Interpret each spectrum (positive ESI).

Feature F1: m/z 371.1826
over 30%	111.0439 [C6H7O2+], 353.1721 [C20H26NaO4+ (H2O lost)], 371.1826 [C20H28NaO5+ (precursor)]
5 to 30%	133.0259 [C6H6NaO2+], 261.1461 [C14H22NaO3+]
up to 5%	205.0831 [C10H14NaO3+], 353.1220
What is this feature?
Likely formula C20H28O5 ([M+Na]+, ion C20H28NaO5+). Confidence 0.95. Elutes at 5.7 min.

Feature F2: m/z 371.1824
over 30%	371.1822 [C20H28NaO5+ (precursor)]
5 to 30%	111.0437 [C6H7O2+], 247.1292, 261.1465 [C14H22NaO3+], 353.1723 [C20H26NaO4+ (H2O lost)]
up to 5%	85.8735, 133.0261 [C6H6NaO2+], 165.0542 [C9H9O3+], 177.0547 [C10H9O3+], 205.0832 [C10H14NaO3+], 304.2325, 304.2663
Annotation?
Likely formula C20H28O5 ([M+Na]+, ion C20H28NaO5+). Confidence 0.92. Elutes at 5.6 min.

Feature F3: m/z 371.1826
over 30%	111.0441 [C6H7O2+], 353.1722 [C20H26NaO4+ (H2O lost)], 371.1826 [C20H28NaO5+ (precursor)]
5 to 30%	133.0260 [C6H6NaO2+], 205.0830 [C10H14NaO3+], 261.1461 [C14H22NaO3+]
up to 5%	146.0339, 215.1035, 335.1609
Identity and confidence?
Likely formula C20H28O5 ([M+Na]+, ion C20H28NaO5+). Confidence 0.95. Elutes at 5.7 min.

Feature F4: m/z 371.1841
over 30%	227.0703 [C14H11O3+], 269.0807 [C16H13O4+], 325.1431 [C20H21O4+ (C2H6O lost)]
5 to 30%	211.0754 [C14H11O2+], 241.0860 [C15H13O3+], 243.0656 [C14H11O4+], 255.1018 [C16H15O3+], 257.0808 [C15H13O4+], 268.0734 [C16H12O4+•], 271.0605 [C15H11O5+], 271.0966 [C16H15O4+], 283.0961 [C17H15O4+ (C5H12O lost)], 284.1036 [C17H16O4+•], 285.0758 [C16H13O5+ (C6H14 lost)], 286.0845, 297.1484 [C19H21O3+ (C3H6O2 lost)], 299.0910 [C17H15O5+ (C5H12 lost)], 301.1079, 310.1201, 313.1429 [C19H21O4+ (C3H6O lost)], 340.1683, 341.1384 [C20H21O5+ (C2H6 lost)]
Which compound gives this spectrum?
The ion is C22H27O5+. Confidence 1.00. Elutes at 5.9 min.

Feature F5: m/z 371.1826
over 30%	111.0440 [C6H7O2+], 353.1721 [C20H26NaO4+ (H2O lost)], 371.1824 [C20H28NaO5+ (precursor)]
5 to 30%	133.0259 [C6H6NaO2+], 205.0835 [C10H14NaO3+], 261.1460 [C14H22NaO3+]
up to 5%	146.0341, 165.0542 [C9H9O3+], 215.1051, 247.1304, 259.1315, 335.1627
Identity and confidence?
Likely formula C20H28O5 ([M+Na]+, ion C20H28NaO5+). Confidence 0.95. Elutes at 5.6 min.

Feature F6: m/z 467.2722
over 30%	254.1361 [C11H21NNaO4+], 354.1883 [C16H29NNaO6+]
5 to 30%	155.0678 [C6H12NaO3+]
up to 5%	141.0523 [C5H10NaO3+], 208.1303 [C10H19NNaO2+], 236.1263, 240.1208, 353.2038
Which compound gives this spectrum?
Likely formula C22H40N2O7 ([M+Na]+, ion C22H40N2NaO7+). Class: Peptidomimetics. Confidence 0.94. Elutes at 5.8 min.

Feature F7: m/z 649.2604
over 30%	549.2094 [C29H34NaO9+], 649.2601 [C34H42NaO11+ (precursor)]
5 to 30%	487.2099 [C28H32NaO6+], 489.1868 [C27H30NaO7+], 505.2188 [C28H34NaO7+], 605.2725 [C33H42NaO9+ (CO2 lost)], 631.2507 [C34H40NaO10+ (H2O lost)]
up to 5%	123.0416, 337.1515, 427.1868 [C26H28NaO4+], 471.1793, 531.1992 [C29H32NaO8+]
Identity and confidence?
Likely formula C34H42O11 ([M+Na]+, ion C34H42NaO11+). Confidence 0.95. Elutes at 5.9 min.
Ranked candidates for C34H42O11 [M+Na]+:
- CC=C(C)C(=O)OC1C2(O)CC3=C4CC(=O)OC(c5ccoc5)C4(C)CCC3C(C)(C2=O)C(C(OC(C)=O)C(=O)OC)C1(C)C, p=0.15
- CC=C(C)C(=O)OC1CC2C(C)(C)OC3CC(=O)OC32CC23CCC4(C)C(=O)C(C)C5C6OC(=O)C(C)C6OC(O2)(C(=O)C13)C54 (in silico), p=0.04
- other, p=0.81

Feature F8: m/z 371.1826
over 30%	111.0441 [C6H7O2+], 353.1721 [C20H26NaO4+ (H2O lost)], 371.1826 [C20H28NaO5+ (precursor)]
5 to 30%	133.0260 [C6H6NaO2+], 205.0836 [C10H14NaO3+], 261.1461 [C14H22NaO3+]
up to 5%	146.0334, 215.1043, 247.1308, 335.1614
Annotation?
Likely formula C20H28O5 ([M+Na]+, ion C20H28NaO5+). Confidence 0.95. Elutes at 5.6 min.

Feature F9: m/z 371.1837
over 30%	340.1668 [C21H24O4+•], 371.1851 [C22H27O5+ (precursor)]
5 to 30%	286.0834, 301.1069 [C17H17O5+ (C5H10 lost)], 325.1431 [C20H21O4+ (C2H6O lost)], 341.1371, 356.1616 [C21H24O5+•]
up to 5%	271.0962, 284.1031, 313.1437, 314.1134, 339.1592
What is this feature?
The ion is C22H27O5+. Confidence 1.00. Elutes at 5.9 min.

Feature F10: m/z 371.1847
over 30%	325.1433 [C20H21O4+ (C2H6O lost)], 340.1668 [C21H24O4+•], 371.1847 [C22H27O5+ (precursor)]
5 to 30%	271.0965 [C16H15O4+], 284.1045, 286.0833, 301.1068 [C17H17O5+ (C5H10 lost)], 313.1433 [C19H21O4+ (C3H6O lost)], 340.1324, 341.1377 [C20H21O5+ (C2H6 lost)], 356.1616 [C21H24O5+•]
up to 5%	227.0694, 283.0953, 297.1116, 297.1479, 299.0935, 300.0989, 309.1128, 313.1052, 314.1133, 325.1069, 327.1227
Best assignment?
The ion is C22H27O5+. Confidence 1.00. Elutes at 5.9 min.

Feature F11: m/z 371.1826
over 30%	111.0442 [C6H7O2+], 353.1716 [C20H26NaO4+ (H2O lost)], 371.1828 [C20H28NaO5+ (precursor)]
5 to 30%	261.1464 [C14H22NaO3+]
up to 5%	133.0261 [C6H6NaO2+], 175.0474, 205.0850 [C12H13O3+], 234.0059
Identity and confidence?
Likely formula C20H28O5 ([M+Na]+, ion C20H28NaO5+). Confidence 0.95. Elutes at 5.7 min.

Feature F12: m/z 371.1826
over 30%	111.0440 [C6H7O2+], 353.1721 [C20H26NaO4+ (H2O lost)], 371.1825 [C20H28NaO5+ (precursor)]
5 to 30%	133.0259 [C6H6NaO2+], 205.0833 [C10H14NaO3+], 261.1461 [C14H22NaO3+]
up to 5%	146.0341, 335.1608
Identity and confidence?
Likely formula C20H28O5 ([M+Na]+, ion C20H28NaO5+). Confidence 0.95. Elutes at 5.7 min.

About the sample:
Preparation in this study: LC-accurate mass MS/MS in positive ESI mode with a PFP column; mixtures of compound standards.
Method: positive ESI, PFP column
Run type: standard
Material: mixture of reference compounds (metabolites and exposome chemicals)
Dataset: 2022 CASMI Contest - Raw Data
Keywords: CASMI Metabolomics
